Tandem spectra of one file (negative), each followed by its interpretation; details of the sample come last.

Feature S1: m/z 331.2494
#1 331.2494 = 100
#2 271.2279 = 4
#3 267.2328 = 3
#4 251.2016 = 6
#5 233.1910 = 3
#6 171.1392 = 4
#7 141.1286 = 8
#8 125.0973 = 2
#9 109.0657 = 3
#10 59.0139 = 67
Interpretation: Ion formula probably C18H35O5-. Confidence 0.89. Energy setting: 27.5.
Peaks:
  m/z 59.0139 C2H3O2-
  m/z 109.0657 C7H9O-
  m/z 141.1286 C9H17O- (C9H18O4 lost)
  m/z 171.1392 C10H19O2- (C8H16O3 lost)
  m/z 233.1910 C16H25O- (C2H10O4 lost)
  m/z 251.2016 C16H27O2- (C2H8O3 lost)
  m/z 267.2328 C17H31O2- (CH2O2 + H2O lost)
  m/z 271.2279 C16H31O3- (C2H4O2 lost)
  m/z 331.2494 precursor

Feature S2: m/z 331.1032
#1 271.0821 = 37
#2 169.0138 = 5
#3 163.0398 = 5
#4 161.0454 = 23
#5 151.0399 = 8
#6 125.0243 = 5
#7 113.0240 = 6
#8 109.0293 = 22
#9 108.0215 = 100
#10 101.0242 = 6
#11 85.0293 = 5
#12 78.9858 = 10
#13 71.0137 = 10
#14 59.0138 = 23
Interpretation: Neutral formula C12H16O7 ([M+CH3COO]-); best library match Arbutin, SMILES OCC1OC(Oc2ccc(O)cc2)C(O)C(O)C1O. Regioisomers cannot be ruled out by MS2. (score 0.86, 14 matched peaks). Energy setting: 27.5.
Peaks:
  m/z 59.0138 C2H3O2-
  m/z 71.0137 C3H3O2-
  m/z 85.0293 C4H5O2-
  m/z 101.0242 C4H5O3-
  m/z 108.0215 C6H4O2-•
  m/z 109.0293 C6H5O2-
  m/z 113.0240 C5H5O3-
  m/z 151.0399 C8H7O3- (C6H12O6 lost)
  m/z 161.0454 C6H9O5- (C8H10O4 lost)
  m/z 163.0398 C9H7O3- (C5H12O6 lost)

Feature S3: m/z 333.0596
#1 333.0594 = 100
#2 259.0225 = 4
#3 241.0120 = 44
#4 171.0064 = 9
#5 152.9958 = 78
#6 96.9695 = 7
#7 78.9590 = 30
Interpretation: Likely formula C9H19O11P ([M-H]-, ion C9H18O11P-). Likely class: Glycerophospholipids. Confidence 1.00. Energy setting: 27.5.
Peaks:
  m/z 78.9590 O3P-
  m/z 96.9695 H2O4P-
  m/z 152.9958 C3H6O5P- (C6H12O6 lost)
  m/z 171.0064 C3H8O6P- (C6H10O5 lost)
  m/z 241.0120 C6H10O8P- (C3H8O3 lost)
  m/z 259.0225 C6H12O9P- (C3H6O2 lost)
  m/z 333.0594 precursor
Structure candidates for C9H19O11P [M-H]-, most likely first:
  Glycerylphosphoinositol, O=P(O)(OCC(O)CO)OC1C(O)C(O)C(O)C(O)C1O: 49%
  O=P(O)(OCC(O)CO)OC1OC(CO)C(O)C(O)C1O: 7%
  O=P(O)(OC(CO)CO)OC1C(O)C(O)C(O)C(O)C1O (in silico): 3%
  something else: 41%

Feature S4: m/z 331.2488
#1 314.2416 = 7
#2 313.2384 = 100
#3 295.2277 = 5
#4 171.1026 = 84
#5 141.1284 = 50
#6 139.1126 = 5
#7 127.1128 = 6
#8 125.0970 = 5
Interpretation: Ion formula C18H35O5-; adduct and structure open. Confidence 0.99. Energy setting: 27.5.
Peaks:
  m/z 125.0970 C8H13O-
  m/z 127.1128 C8H15O-
  m/z 139.1126 C9H15O- (C9H20O4 lost)
  m/z 141.1284 C9H17O- (C9H18O4 lost)
  m/z 171.1026 C9H15O3- (C9H20O2 lost)
  m/z 295.2277 C18H31O3- (2 H2O lost)
  m/z 313.2384 C18H33O4- (H2O lost)
Structure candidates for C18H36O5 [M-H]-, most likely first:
  9-hydroperoxy-10-hydroxyoctadecanoic acid, CCCCCCCCC(O)C(CCCCCCCC(=O)O)OO: 12%
  7,8,10-trihydroxyoctadecanoic acid, CCCCCCCCC(O)CC(O)C(O)CCCCCC(=O)O: 4%
  something else: 84%

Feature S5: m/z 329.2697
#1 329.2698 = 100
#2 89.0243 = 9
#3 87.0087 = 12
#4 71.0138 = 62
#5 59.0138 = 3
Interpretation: Ion formula C19H37O4-; adduct and structure open. Confidence 0.98. Energy setting: 27.5.
Peaks:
  m/z 59.0138 C2H3O2-
  m/z 71.0138 C3H3O2-
  m/z 87.0087 C3H3O3-
  m/z 89.0243 C3H5O3-
  m/z 329.2698 precursor

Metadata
Source given for the study: Oryza sativa
Acquired on: Q Exactive
Dataset: Reference metabolome of Oryza sativa, several tissues, redundant spectra removed
